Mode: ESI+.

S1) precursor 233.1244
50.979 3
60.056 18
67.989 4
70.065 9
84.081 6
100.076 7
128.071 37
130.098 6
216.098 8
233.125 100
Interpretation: Ion C8H17N4O4+, likely [M+H]+ of C8H16N4O4; structure open. Likely class: Carboxylic acids and derivatives. Confidence 0.99. Observed at 1.3 min.
Peak assignments: 233.125 = C8H17N4O4+ precursor | 216.098 = C8H14N3O4+ loss of NH3 | 130.098 = C5H12N3O+ loss of C3H5NO3 | 128.071 = C6H10NO2+ loss of C2H7N3O2 | 100.076 = C5H10NO+ loss of C3H7N3O3 | 84.081 = C5H10N+ loss of C3H7N3O4 | 70.065 = C4H8N+ loss of C4H9N3O4 | 67.989 = C3O2+•
Possible structures for C8H16N4O4 [M+H]+ (probability): 5-carbamimidamido-2-(carboxymethylamino)pentanoic acid, N=C(N)NCCCC(NCC(=O)O)C(=O)O (0.24) | something else (0.76)

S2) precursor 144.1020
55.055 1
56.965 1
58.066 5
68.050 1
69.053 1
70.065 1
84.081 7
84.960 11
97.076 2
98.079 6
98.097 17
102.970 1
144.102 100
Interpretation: Ion formula C7H14NO2+; adduct and structure open. Confidence 0.94. Observed at 1.5 min.
Peak assignments: 144.102 = C7H14NO2+ precursor | 98.097 = C6H12N+ loss of CH2O2 | 84.081 = C5H10N+ loss of C2H4O2 | 70.065 = C4H8N+ loss of C3H6O2 | 58.066 = C3H8N+ loss of C4H6O2

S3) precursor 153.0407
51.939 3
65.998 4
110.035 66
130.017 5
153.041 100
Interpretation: Ion C5H5N4O2+, likely [M+H]+ of C5H4N4O2; structure open. Confidence 0.98. Observed at 2.3 min.
Peak assignments: 153.041 = C5H5N4O2+ precursor | 110.035 = C4H4N3O+ loss of HNCO | 65.998 = C3NO+ loss of C2H5N3O
Possible structures for C5H4N4O2 [M+H]+ (probability): Oxypurinol, O=c1nc2[nH][nH]cc-2c(=O)[nH]1 (0.30) | something else (0.70)

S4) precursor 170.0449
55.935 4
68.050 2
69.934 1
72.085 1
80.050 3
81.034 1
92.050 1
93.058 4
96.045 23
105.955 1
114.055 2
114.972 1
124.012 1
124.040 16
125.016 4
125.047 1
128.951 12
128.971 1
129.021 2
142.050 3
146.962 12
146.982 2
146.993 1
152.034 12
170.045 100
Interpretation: Ion C7H8NO4+, likely [M+H]+ of C7H7NO4; structure open. Confidence 0.95. Observed at 3.3 min.
Peak assignments: 170.045 = C7H8NO4+ precursor | 152.034 = C7H6NO3+ loss of H2O | 142.050 = C6H8NO3+ loss of CO | 124.040 = C6H6NO2+ loss of CH2O2 | 114.055 = C5H8NO2+ loss of C2O2 | 96.045 = C5H6NO+ loss of C2H2O3 | 80.050 = C5H6N+ loss of C2H2O4 | 68.050 = C4H6N+ loss of C3H2O4
Possible structures for C7H7NO4 [M+H]+ (probability): 5-amino-2,3-dihydroxybenzoic acid, Nc1cc(O)c(O)c(C(=O)O)c1 (0.11) | 4-amino-2,5-dihydroxybenzoic acid, Nc1cc(O)c(C(=O)O)cc1O (0.06) | 3,5-Dihydroxyanthranilic acid, Nc1c(O)cc(O)cc1C(=O)O (0.04) | something else (0.79)

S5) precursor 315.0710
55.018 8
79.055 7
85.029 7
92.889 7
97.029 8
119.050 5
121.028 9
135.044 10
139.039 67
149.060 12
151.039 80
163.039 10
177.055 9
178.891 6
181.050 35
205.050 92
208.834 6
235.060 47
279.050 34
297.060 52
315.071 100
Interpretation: Ion formula C13H15O9+; adduct and structure open. Confidence 0.98. Observed at 6.3 min.
Peak assignments: 315.071 = C13H15O9+ precursor | 297.060 = C13H13O8+ loss of H2O | 279.050 = C13H11O7+ loss of 2 H2O | 235.060 = C12H11O5+ loss of CH4O4 | 205.050 = C11H9O4+ loss of C2H6O5 | 181.050 = C9H9O4+ loss of C4H6O5 | 177.055 = C10H9O3+ loss of C3H6O6 | 163.039 = C9H7O3+ loss of C4H8O6 | 151.039 = C8H7O3+ loss of C5H8O6 | 149.060 = C9H9O2+ loss of C4H6O7 | 139.039 = C7H7O3+ loss of C6H8O6 | 135.044 = C8H7O2+ loss of C5H8O7 | 121.028 = C7H5O2+ loss of C6H10O7 | 119.050 = C8H7O+ loss of C5H8O8 | 97.029 = C5H5O2+ | 85.029 = C4H5O2+ | 79.055 = C6H7+ | 55.018 = C3H3O+

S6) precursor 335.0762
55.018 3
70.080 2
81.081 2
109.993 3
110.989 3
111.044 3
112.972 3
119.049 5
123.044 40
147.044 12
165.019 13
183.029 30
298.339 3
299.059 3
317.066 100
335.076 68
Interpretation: Ion C16H15O8+, likely [M+H]+ of C16H14O8; structure open. Confidence 0.96. Observed at 8.9 min.
Peak assignments: 335.076 = C16H15O8+ precursor | 317.066 = C16H13O7+ loss of H2O | 183.029 = C8H7O5+ loss of C8H8O3 | 165.019 = C8H5O4+ loss of C8H10O4 | 147.044 = C9H7O2+ loss of C7H8O6 | 123.044 = C7H7O2+ | 119.049 = C8H7O+
Possible structures for C16H14O8 [M+H]+ (probability): O=C(O)c1c(O)cc(O)c2c1OC(c1ccc(O)c(O)c1)C(O)C2 (in silico) (0.14) | something else (0.86)

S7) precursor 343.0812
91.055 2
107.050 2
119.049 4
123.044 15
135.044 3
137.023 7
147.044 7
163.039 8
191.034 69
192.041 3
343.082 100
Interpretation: Ion C18H15O7+, likely [M+H]+ of C18H14O7; structure open. Likely class: Flavonoids. Confidence 1.00. Observed at 14.4 min.
Peak assignments: 343.082 = C18H15O7+ precursor | 191.034 = C10H7O4+ loss of C8H8O3 | 163.039 = C9H7O3+ loss of C9H8O4 | 147.044 = C9H7O2+ loss of C9H8O5 | 137.023 = C7H5O3+ | 135.044 = C8H7O2+ | 123.044 = C7H7O2+ | 119.049 = C8H7O+
Possible structures for C18H14O7 [M+H]+ (probability): O=c1ccc2c(O)cc3c(c2o1)CC(O)C(c1ccc(O)c(O)c1)O3 (0.14) | Phyllocoumarin, O=c1ccc2c3c(c(O)cc2o1)CC(O)C(c1ccc(O)c(O)c1)O3 (0.10) | something else (0.76)

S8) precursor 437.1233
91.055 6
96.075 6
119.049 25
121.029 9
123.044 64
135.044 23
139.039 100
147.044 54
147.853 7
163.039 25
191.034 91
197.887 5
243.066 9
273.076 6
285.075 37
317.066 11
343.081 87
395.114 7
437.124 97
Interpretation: Ion formula C24H21O8+; adduct and structure open. Likely class: Flavonoids. Confidence 1.00. Observed at 15.6 min.
Peak assignments: 437.124 = C24H21O8+ precursor | 395.114 = C22H19O7+ loss of C2H2O | 343.081 = C18H15O7+ loss of C6H6O | 317.066 = C16H13O7+ loss of C8H8O | 285.075 = C16H13O5+ loss of C8H8O3 | 273.076 = C15H13O5+ loss of C9H8O3 | 243.066 = C14H11O4+ loss of C10H10O4 | 191.034 = C10H7O4+ | 163.039 = C9H7O3+ | 147.044 = C9H7O2+ | 139.039 = C7H7O3+ | 135.044 = C8H7O2+ | 123.044 = C7H7O2+ | 121.029 = C7H5O2+ | 119.049 = C8H7O+ | 91.055 = C7H7+

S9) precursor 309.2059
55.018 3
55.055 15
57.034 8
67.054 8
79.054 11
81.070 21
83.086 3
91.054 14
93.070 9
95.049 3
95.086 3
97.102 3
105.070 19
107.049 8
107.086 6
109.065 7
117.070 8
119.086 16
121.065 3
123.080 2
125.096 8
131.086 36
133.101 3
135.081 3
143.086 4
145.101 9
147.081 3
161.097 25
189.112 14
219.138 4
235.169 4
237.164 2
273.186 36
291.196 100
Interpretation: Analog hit: FA 18:2;O3 | [M+H-2H2O]+ | delta +15.9949 | +O. Ion formula C18H29O4+. The scaffold is a hypothesis. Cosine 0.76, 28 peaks. Observed at 16.8 min.
Peak assignments: 291.196 = C18H27O3+ loss of H2O | 273.186 = C18H25O2+ loss of 2 H2O | 189.112 = C9H17O4+ loss of C9H12 | 161.097 = C11H13O+ loss of C7H16O3 | 147.081 = C10H11O+ loss of C8H18O3 | 145.101 = C11H13+ loss of C7H16O4 | 135.081 = C9H11O+ loss of C9H18O3 | 133.101 = C10H13+ loss of C8H16O4 | 131.086 = C10H11+ loss of C8H18O4 | 125.096 = C8H13O+ loss of C10H16O3 | 123.080 = C8H11O+ loss of C10H18O3 | 121.065 = C8H9O+ loss of C10H20O3 | 119.086 = C9H11+ loss of C9H18O4 | 117.070 = C9H9+ loss of C9H20O4 | 109.065 = C7H9O+ | 107.086 = C8H11+ | 107.049 = C7H7O+ | 105.070 = C8H9+ | 97.102 = C7H13+ | 95.086 = C7H11+ | 95.049 = C6H7O+ | 93.070 = C7H9+ | 91.054 = C7H7+ | 83.086 = C6H11+ | 81.070 = C6H9+ | 79.054 = C6H7+ | 67.054 = C5H7+ | 55.055 = C4H7+ | 55.018 = C3H3O+

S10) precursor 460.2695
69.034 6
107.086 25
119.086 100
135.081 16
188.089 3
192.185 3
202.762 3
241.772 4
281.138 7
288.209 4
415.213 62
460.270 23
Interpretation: Precursor ion composition C26H38NO6+; no structure assigned. Observed at 17.7 min.
Peak assignments: 460.270 = C26H38NO6+ precursor | 415.213 = C24H31O6+ loss of C2H7N | 281.138 = C15H21O5+ loss of C11H17NO | 135.081 = C9H11O+ | 119.086 = C9H11+ | 107.086 = C8H11+ | 69.034 = C4H5O+

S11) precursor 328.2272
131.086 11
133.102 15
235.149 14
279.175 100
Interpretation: Ion C21H30NO2+, likely [M+NH4]+ of C21H26O2; structure open. Confidence 0.92. Observed at 18.8 min.
Peak assignments: 279.175 = C20H23O+ loss of CH7NO | 235.149 = C18H19+ loss of C3H11NO2 | 133.102 = C10H13+ loss of C11H17NO2 | 131.086 = C10H11+ loss of C11H19NO2

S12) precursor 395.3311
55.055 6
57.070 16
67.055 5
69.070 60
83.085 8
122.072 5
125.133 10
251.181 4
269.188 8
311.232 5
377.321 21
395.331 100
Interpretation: Ion formula C28H43O+; adduct and structure open. Likely class: Steroids and steroid derivatives. Confidence 1.00. Observed at 20.5 min.
Peak assignments: 395.331 = C28H43O+ precursor | 377.321 = C28H41+ loss of H2O | 125.133 = C9H17+ | 83.085 = C6H11+ | 69.070 = C5H9+ | 67.055 = C5H7+ | 57.070 = C4H9+ | 55.055 = C4H7+

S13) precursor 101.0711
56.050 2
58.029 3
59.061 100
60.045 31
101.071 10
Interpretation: Ion formula C4H9N2O+; adduct and structure open. Likely class: Carboxylic acids and derivatives. Confidence 1.00. Observed at 21.7 min.
Peak assignments: 101.071 = C4H9N2O+ precursor | 60.045 = C2H6NO+ loss of C2H3N | 59.061 = C2H7N2+ loss of C2H2O

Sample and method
Organism or sample type: Camellia sinensis
Acquired on: Thermo Q-Exactive Focus
Material: dark tea leaves
Time: 1 years storage
Factory: Yunnan Menghai Tea Factory
Treatment: Pu-erh tea
Title: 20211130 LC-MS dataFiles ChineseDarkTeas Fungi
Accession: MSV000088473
